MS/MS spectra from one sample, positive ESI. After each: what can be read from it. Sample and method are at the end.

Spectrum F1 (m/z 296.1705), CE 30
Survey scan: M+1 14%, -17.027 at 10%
59.050 245 C3H7O+
87.044 448 C4H7O2+
89.060 664 C4H9O2+
103.039 999 C4H7O3+
103.075 223 C5H11O2+
131.070 231 C6H11O3+
133.086 145 C6H13O3+
251.148 143 C11H23O6+
279.143 394 C12H23O7+
296.171 284 C12H26NO7+ precursor
Annotation?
The ion is C12H26NO7+. Observed at 359 s.

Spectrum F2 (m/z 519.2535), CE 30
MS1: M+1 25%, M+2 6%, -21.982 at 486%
70.066 45 C4H8N+
212.063 36
292.091 26 C11H15N3NaO5+
299.061 50
308.133 23 C11H19N5NaO4+
309.117 142
376.195 136 C16H27N5NaO4+
422.201 133 C17H29N5NaO6+
502.226 20 C22H33N5NaO7+
519.254 999 C22H36N6NaO7+ precursor
Best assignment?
Likely formula C22H36N6O7 ([M+Na]+, ion C22H36N6NaO7+). Class: Polypeptides. This ion alone may not settle the call. Observed at 359 s.

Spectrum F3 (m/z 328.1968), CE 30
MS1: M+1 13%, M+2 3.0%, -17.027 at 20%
59.050 270 C3H7O+
70.066 72
89.060 287 C4H9O2+
98.984 983
117.055 999 C5H9O3+
133.086 131 C6H13O3+
136.076 99
161.081 72 C7H13O4+
174.993 159
311.170 424 C13H27O8+
Identity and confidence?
Likely formula C13H26O8 ([M+NH4]+, ion C13H30NO8+). Observed at 363 s.
Structure candidates for C13H26O8 [M+NH4]+, most likely first: 0.45 O=COCCOCCOCCOCCOCCOCCO; 0.11 COC(=O)COCCOCCOCCOCCOCCO; 0.44 none of these

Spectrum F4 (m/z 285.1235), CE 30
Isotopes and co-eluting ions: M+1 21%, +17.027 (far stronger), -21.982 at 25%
55.018 41 C3H3O+
70.066 801 C4H8N+
114.055 999 C5H8NO2+
130.065 430 C9H8N+
144.081 507 C10H10N+
160.076 42 C10H10NO+
170.060 791 C11H8NO+
172.076 164 C11H10NO+
257.128 86 C15H17N2O2+
285.123 559 C16H17N2O3+ precursor
Best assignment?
The ion is C16H17N2O3+. Class: Carboxylic acids and derivatives. Observed at 370 s.

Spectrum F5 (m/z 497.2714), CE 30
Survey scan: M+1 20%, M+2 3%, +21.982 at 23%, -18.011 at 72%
70.066 999 C4H8N+
116.070 221 C5H10NO2+
183.149 495 C10H19N2O+
210.087 585 C9H12N3O3+
224.103 310 C10H14N3O3+
252.098 330 C11H14N3O4+
269.124 746 C11H17N4O4+
354.213 384 C16H28N5O4+
382.208 835 C17H28N5O5+
497.272 458 C22H37N6O7+ precursor
Identity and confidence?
Likely formula C22H36N6O7 ([M+H]+, ion C22H37N6O7+). Class: Polypeptides. Observed at 355 s.

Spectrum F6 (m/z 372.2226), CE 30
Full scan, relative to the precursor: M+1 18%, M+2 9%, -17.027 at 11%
70.066 141
86.097 193
87.044 184 C4H7O2+
89.060 540 C4H9O2+
103.039 999 C4H7O3+
133.086 210 C6H13O3+
147.065 309 C6H11O4+
279.144 179 C12H23O7+
337.186 135 C15H29O8+
355.196 269 C15H31O9+
Best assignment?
The ion is C15H34NO9+. Observed at 367 s.

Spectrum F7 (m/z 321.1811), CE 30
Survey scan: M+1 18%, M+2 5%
84.081 27
86.097 33
124.076 292 C7H10NO+
136.076 55 C8H10NO+
138.091 845 C8H12NO+
139.094 26
184.097 999 C9H14NO3+
185.100 31
196.097 869 C10H14NO3+
321.180 84 C17H25N2O4+ precursor
Identity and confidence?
Level 4: C17H24N2O4 | [M+H]+. Observed at 359 s.

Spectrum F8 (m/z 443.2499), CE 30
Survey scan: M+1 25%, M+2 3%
70.066 905 C4H8N+
72.081 50 C4H10N+
86.097 100 C5H12N+
89.060 61 C4H9O2+
103.039 147 C4H7O3+
187.107 43 C8H15N2O3+
201.123 146 C9H17N2O3+
215.139 999 C10H19N2O3+
216.142 52
229.155 231 C11H21N2O3+
Which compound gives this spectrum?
Likely formula C20H34N4O7 ([M+H]+, ion C20H35N4O7+). Class: Polypeptides. Observed at 377 s.

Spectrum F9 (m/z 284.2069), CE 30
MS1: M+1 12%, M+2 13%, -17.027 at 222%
59.050 452 C3H7O+
70.066 177
89.060 999 C4H9O2+
103.075 210 C5H11O2+
117.055 210 C5H9O3+
133.086 920 C6H13O3+
151.096 174 C6H15O4+
191.128 157 C9H19O4+
209.138 235 C9H21O5+
267.180 718 C12H27O6+
What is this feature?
Likely formula C12H26O6 ([M+NH4]+, ion C12H30NO6+). Class: Organooxygen compounds. Observed at 358 s.
Structure candidates for C12H26O6 [M+NH4]+, most likely first: 0.05 CC(CO)OCC(C)OCCOCCOCCO (in silico); 0.05 CC(O)COC(C)COCCOCCOCCO (in silico); 0.03 COCCOCCOCCOCCOC(C)CO; 0.87 none of these

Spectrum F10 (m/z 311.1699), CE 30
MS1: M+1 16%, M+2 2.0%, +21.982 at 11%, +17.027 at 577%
59.050 327 C3H7O+
67.914 93
87.044 62 C4H7O2+
89.060 317 C4H9O2+
117.054 999 C5H9O3+
118.058 28
133.086 153 C6H13O3+
161.081 58 C7H13O4+
177.112 48 C8H17O4+
311.170 57 C13H27O8+ precursor
What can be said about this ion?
The ion is C13H27O8+. Class: Carboxylic acids and derivatives. Observed at 366 s.

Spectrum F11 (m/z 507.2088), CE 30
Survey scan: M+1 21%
70.066 999 C4H8N+
87.044 62 C4H7O2+
120.081 30
181.061 34
199.072 42 C8H11N2O4+
245.078 30
263.139 783 C14H19N2O3+
264.142 43
489.201 28
507.203 28 C23H31N4O9+ precursor
Annotation?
The ion is C23H31N4O9+. Class: Polypeptides. Observed at 372 s.

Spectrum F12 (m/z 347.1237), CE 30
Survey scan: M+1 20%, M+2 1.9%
138.055 71 C7H8NO2+
166.050 79 C8H8NO3+
182.081 61 C9H12NO3+
226.086 103 C14H12NO2+
241.097 141 C14H13N2O2+
268.097 63 C16H14NO3+
269.092 61 C15H13N2O3+
287.103 131 C15H15N2O4+
301.118 110 C16H17N2O4+
347.124 999 C17H19N2O6+ precursor
What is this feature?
Likely formula C17H18N2O6 ([M+H]+, ion C17H19N2O6+). Observed at 379 s.

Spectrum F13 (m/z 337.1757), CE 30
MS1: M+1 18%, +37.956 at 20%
122.060 62 C7H8NO+
124.076 66 C7H10NO+
138.091 999 C8H12NO+
140.071 79 C7H10NO2+
150.055 67 C8H8NO2+
168.066 61 C8H10NO3+
182.081 75 C9H12NO3+
196.097 611 C10H14NO3+
200.092 697 C9H14NO4+
337.175 92 C17H25N2O5+ precursor
Which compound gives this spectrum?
Level 4: C17H24N2O5 | [M+H]+. Observed at 376 s.

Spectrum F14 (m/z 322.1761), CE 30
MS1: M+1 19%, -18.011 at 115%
108.044 96 C6H6NO+
124.076 36
138.091 408 C8H12NO+
163.087 172 C9H11N2O+
168.065 264 C8H10NO3+
180.090 39
181.097 999 C9H13N2O2+
182.101 44
185.092 342 C8H13N2O3+
322.175 163 C16H24N3O4+ precursor
What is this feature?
The ion is C16H24N3O4+. This ion alone may not settle the call. Observed at 351 s.

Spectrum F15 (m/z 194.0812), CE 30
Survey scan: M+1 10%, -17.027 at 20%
58.066 75 C3H8N+
76.040 659 C2H6NO2+
89.060 159 C4H9O2+
91.054 999 C7H7+ benzyl/tropylium
135.044 313 C8H7O2+
141.970 40
147.969 33
149.060 96 C9H9O2+
170.973 118
194.080 46 C10H12NO3+ precursor
What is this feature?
[M+H]+ of C10H11NO3: Phenylacetylglycine, O=C(O)CNC(=O)Cc1ccccc1. Class: Carboxylic acids and derivatives. Observed at 373 s.
Structure candidates for C10H11NO3 [M+H]+, most likely first: 0.91 Phenylacetylglycine, O=C(O)CNC(=O)Cc1ccccc1; 0.09 none of these

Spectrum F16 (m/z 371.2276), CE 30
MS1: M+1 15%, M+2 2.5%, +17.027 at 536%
87.044 46 C4H7O2+
89.060 999 C4H9O2+ (*CCOCCO)
91.058 25
107.070 36
133.086 532 C6H13O3+ (*CCOCCOCCO)
147.065 38
177.112 176 C8H17O4+ (*CCOCCOCCOCCO)
283.176 24
327.200 29
371.228 201 C16H35O9+ precursor
Best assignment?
[M+H]+ of C16H34O9: Octaethylene glycol, OCCOCCOCCOCCOCCOCCOCCOCCO. Class: Organooxygen compounds. Observed at 356 s.
Structure candidates for C16H34O9 [M+H]+, most likely first: 0.92 Octaethylene glycol, OCCOCCOCCOCCOCCOCCOCCOCCO; 0.08 none of these

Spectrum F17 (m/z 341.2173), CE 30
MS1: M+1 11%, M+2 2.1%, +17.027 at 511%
59.050 118 C3H7O+
70.066 53
87.044 82 C4H7O2+
89.060 999 C4H9O2+
117.054 130 C5H9O3+
133.086 472 C6H13O3+
177.112 221 C8H17O4+
283.175 168 C12H27O7+
307.139 79
341.218 128 C15H33O8+ precursor
What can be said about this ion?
Likely formula C15H32O8 ([M+H]+, ion C15H33O8+). Class: Organooxygen compounds. Observed at 364 s.
Structure candidates for C15H32O8 [M+H]+, most likely first: 0.26 CC(O)COCCOCCOCCOCCOCCOCCO; 0.21 COCCOCCOCCOCCOCCOCCOCCO; 0.10 OCCCOCCOCCOCCOCCOCCOCCO; 0.08 CC(CO)OCCOCCOCCOCCOCCOCCO (in silico); 0.35 none of these

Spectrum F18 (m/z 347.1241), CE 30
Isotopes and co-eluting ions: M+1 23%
138.055 66 C7H8NO2+
164.071 70 C9H10NO2+
166.050 80 C8H8NO3+
182.081 79 C9H12NO3+
226.086 133 C14H12NO2+
241.098 127 C14H13N2O2+
284.091 79 C16H14NO4+
287.103 104 C15H15N2O4+
301.118 129 C16H17N2O4+
347.124 999 C17H19N2O6+ precursor
Best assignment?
Likely formula C17H18N2O6 ([M+H]+, ion C17H19N2O6+). Observed at 351 s.

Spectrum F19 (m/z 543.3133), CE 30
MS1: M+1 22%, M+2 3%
70.066 577 C4H8N+
86.097 662 C5H12N+
141.102 86 C7H13N2O+
155.118 130 C8H15N2O+
183.113 109 C9H15N2O2+
200.139 999 C9H18N3O2+
203.103 956 C8H15N2O4+
228.134 589 C10H18N3O3+
341.218 626
543.312 92 C24H43N6O8+ precursor
Identity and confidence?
Likely formula C24H42N6O8 ([M+H]+, ion C24H43N6O8+). Class: Polypeptides. Observed at 379 s.

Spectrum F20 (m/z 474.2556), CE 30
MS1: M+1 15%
70.066 333 C4H8N+
72.081 222 C4H10N+
86.097 999 C5H12N+
155.118 295 C8H15N2O+
183.112 406 C9H15N2O2+
200.139 875 C9H18N3O2+
228.134 513 C10H18N3O3+
229.118 478 C10H17N2O4+
247.129 419 C10H19N2O5+
357.177 218 C15H25N4O6+
Identity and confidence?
Likely formula C20H35N5O8 ([M+H]+, ion C20H36N5O8+). Class: Polypeptides. Observed at 360 s.

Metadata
MS platform: Thermo Scientific Q Exactive Plus
Repository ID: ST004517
